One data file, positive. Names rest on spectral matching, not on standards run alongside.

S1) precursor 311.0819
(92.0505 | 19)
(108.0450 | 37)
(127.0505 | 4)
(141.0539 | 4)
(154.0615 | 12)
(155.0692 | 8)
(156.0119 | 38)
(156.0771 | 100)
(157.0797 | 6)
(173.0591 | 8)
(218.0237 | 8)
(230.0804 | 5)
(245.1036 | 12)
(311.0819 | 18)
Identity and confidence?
The ion is C12H15N4O4S+. It comes off at 262 s.
Peaks: m/z 92.0505 C6H6N+; m/z 108.0450 C6H6NO+; m/z 154.0615 C6H8N3O2+; m/z 156.0119 C6H6NO2S+; m/z 156.0771 C6H10N3O2+; m/z 218.0237 C6H8N3O4S+ (loss of C6H7N); m/z 245.1036 C12H13N4O2+ (loss of H2O2S); m/z 311.0819 C12H15N4O4S+ precursor

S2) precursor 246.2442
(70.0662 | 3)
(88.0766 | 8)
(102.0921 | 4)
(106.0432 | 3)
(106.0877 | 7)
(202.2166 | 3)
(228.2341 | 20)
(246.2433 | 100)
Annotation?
The ion is C14H32NO2+. It comes off at 303 s.
Peaks: m/z 202.2166 C12H28NO+ (loss of C2H4O); m/z 228.2341 C14H30NO+ (loss of H2O); m/z 246.2433 C14H32NO2+ precursor

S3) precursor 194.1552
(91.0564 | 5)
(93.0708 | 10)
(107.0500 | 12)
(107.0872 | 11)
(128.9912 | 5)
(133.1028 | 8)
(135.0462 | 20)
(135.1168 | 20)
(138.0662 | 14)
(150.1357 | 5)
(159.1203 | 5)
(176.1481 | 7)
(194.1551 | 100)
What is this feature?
The ion is C12H20NO+. It comes off at 317 s.
Peaks: m/z 93.0708 C7H9+; m/z 107.0500 C7H7O+ (loss of C5H13N); m/z 107.0872 C8H11+ (loss of C4H9NO); m/z 135.1168 C10H15+ (loss of C2H5NO); m/z 194.1551 C12H20NO+ precursor

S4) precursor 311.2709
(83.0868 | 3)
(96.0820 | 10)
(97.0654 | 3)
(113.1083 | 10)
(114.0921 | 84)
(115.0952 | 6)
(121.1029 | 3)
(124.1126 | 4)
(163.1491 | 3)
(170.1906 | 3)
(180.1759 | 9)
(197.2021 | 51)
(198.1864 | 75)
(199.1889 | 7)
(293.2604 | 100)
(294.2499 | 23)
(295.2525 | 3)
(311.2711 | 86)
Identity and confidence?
The ion is C18H35N2O2+. It comes off at 318 s.
Peaks: m/z 96.0820 C6H10N+; m/z 113.1083 C6H13N2+; m/z 114.0921 C6H12NO+; m/z 124.1126 C8H14N+; m/z 180.1759 C12H22N+; m/z 197.2021 C12H25N2+; m/z 198.1864 C12H24NO+; m/z 293.2604 C18H33N2O+ (loss of H2O); m/z 311.2711 C18H35N2O2+ precursor
Candidates for C18H34N2O2 [M+H]+, with the chance of each: 0.43 1,8-diazacycloicosane-2,9-dione, O=C1CCCCCCCCCCCNC(=O)CCCCCN1; 0.57 none of these

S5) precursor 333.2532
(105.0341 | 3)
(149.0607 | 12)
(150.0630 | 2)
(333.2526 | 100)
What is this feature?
The ion is C18H34N2NaO2+. This ion alone may not settle the call. It comes off at 318 s.
Peaks: m/z 105.0341 C7H5O+; m/z 149.0607 C9H9O2+; m/z 333.2526 C18H34N2NaO2+ precursor

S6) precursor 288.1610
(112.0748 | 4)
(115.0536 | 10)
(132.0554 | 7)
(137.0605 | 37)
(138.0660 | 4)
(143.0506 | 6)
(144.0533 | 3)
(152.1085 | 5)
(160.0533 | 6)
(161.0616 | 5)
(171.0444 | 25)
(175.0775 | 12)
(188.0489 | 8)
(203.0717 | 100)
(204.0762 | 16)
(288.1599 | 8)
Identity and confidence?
The ion is C17H22NO3+. Class: Phenols. It comes off at 320 s.
Peaks: m/z 112.0748 C6H10NO+; m/z 115.0536 C9H7+; m/z 137.0605 C8H9O2+; m/z 143.0506 C10H7O+; m/z 152.1085 C9H14NO+; m/z 161.0616 C10H9O2+; m/z 171.0444 C11H7O2+; m/z 175.0775 C11H11O2+; m/z 203.0717 C12H11O3+ (loss of C5H11N); m/z 288.1599 C17H22NO3+ precursor

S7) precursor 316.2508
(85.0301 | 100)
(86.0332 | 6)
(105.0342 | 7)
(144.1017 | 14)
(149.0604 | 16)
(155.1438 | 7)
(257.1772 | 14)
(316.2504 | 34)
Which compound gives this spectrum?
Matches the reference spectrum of CAR 10:0: C17H33NO4, ion [M+H]+. Compound class: acylcarnitine. It comes off at 326 s.
Peaks: m/z 85.0301 C4H5O2+; m/z 144.1017 C7H14NO2+; m/z 155.1438 C10H19O+; m/z 257.1772 C14H25O4+ (loss of C3H9N); m/z 316.2504 C17H34NO4+ precursor

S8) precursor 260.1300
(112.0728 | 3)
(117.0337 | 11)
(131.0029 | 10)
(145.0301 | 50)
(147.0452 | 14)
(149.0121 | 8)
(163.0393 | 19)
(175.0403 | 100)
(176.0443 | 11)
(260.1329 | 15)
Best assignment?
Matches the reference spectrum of Ilepcimide. Formula C15H17NO3, ion [M+H]+, structure O=C(C=Cc1ccc2c(c1)OCO2)N1CCCCC1. Belongs to Cinnamic acids and derivatives. It comes off at 332 s.
Peaks: m/z 117.0337 C8H5O+; m/z 145.0301 C9H5O2+; m/z 147.0452 C9H7O2+ coumaroyl acylium; m/z 163.0393 C9H7O3+ caffeoyl acylium; m/z 175.0403 C10H7O3+ from *C(=O)C=Cc1ccc2c(c1)OCO2

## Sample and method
Source given for the study: food metagenome
Mass spectrometer: maXis
Method: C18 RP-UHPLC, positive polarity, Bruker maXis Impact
Extract: ethanol
Project: GFOP - Food - Plate5 meat
